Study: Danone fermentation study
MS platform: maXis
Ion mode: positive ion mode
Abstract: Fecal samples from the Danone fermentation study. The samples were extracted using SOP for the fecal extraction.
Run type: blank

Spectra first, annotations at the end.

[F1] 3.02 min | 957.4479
# Major
107.0489 [C7H7O+]; 187.1118 [C13H15O+]; 281.1538 [C19H21O2+]; 299.1660 [C19H23O3+]; 317.1748 [C19H25O4+]; 318.1780
# Minor
133.0644 [C9H9O+]; 145.0660; 147.0797 [C10H11O+]; 148.0833; 149.0952; 151.0774; 161.0953 [C11H13O+]; 173.0951; 188.1147; 205.1233; 282.1558; 283.1607; 300.1684; 319.1847; 479.2268 [C25H35O9+]; 480.2326
[F2] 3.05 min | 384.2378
# Major
89.0605 [C4H9O2+]; 124.0818; 133.0856 [C6H13O3+]; 155.1024; 177.1126 [C8H17O4+]
# Minor
80.0543; 87.0450 [C4H7O2+]; 102.0687; 149.0602 [C9H9O2+]; 169.0912; 171.1040; 178.1095; 199.0948; 219.1257; 220.0775; 243.1518; 265.1610; 281.0896; 338.1419; 353.2169; 382.1928; 382.2226
[F3] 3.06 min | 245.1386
# Major
121.1017 [C9H13+ (C3H8O5 lost)]; 227.1286 [C12H19O4+ (H2O lost)]; 245.1370 [precursor]
# Minor
79.0540 [C6H7+ (C6H14O5 lost)]; 81.0707 [C6H9+ (C6H12O5 lost)]; 83.0854 [C6H11+ (C6H10O5 lost)]; 93.0709 [C7H9+ (C5H12O5 lost)]; 95.0872; 109.0994; 122.1063; 125.0591 [C7H9O2+ (C5H12O3 lost)]; 129.0608; 135.1137; 139.1117 [C9H15O+ (C3H6O4 lost)]; 140.1159; 163.1143; 181.1219 [C11H17O2+ (CH2O2 + H2O lost)]; 182.1240; 184.1455; 191.1057; 198.1830; 205.0815

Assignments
F1 (957.4479): Ion formula C50H69O18+; adduct and structure open.
Structure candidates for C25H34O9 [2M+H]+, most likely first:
- OCC1OC(OC(CCc2ccc(O)cc2)CC(O)CCc2ccc(O)cc2)C(O)C(O)C1O: 0.30
- something else: 0.70
F2 (384.2378): Ion formula C20H34NO6+; adduct and structure open.
F3 (245.1386): Ion formula C12H21O5+; adduct and structure open.
Structure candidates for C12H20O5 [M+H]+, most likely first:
- 5-oxododecanedioic acid, O=C(O)CCCCCCC(=O)CCCC(=O)O (in silico): 0.05
- 4-Oxododecanedioic acid, O=C(O)CCCCCCCC(=O)CCC(=O)O: 0.04
- O=C(O)CCCCCCCC1OC(=O)CC1O: 0.04
- something else: 0.87
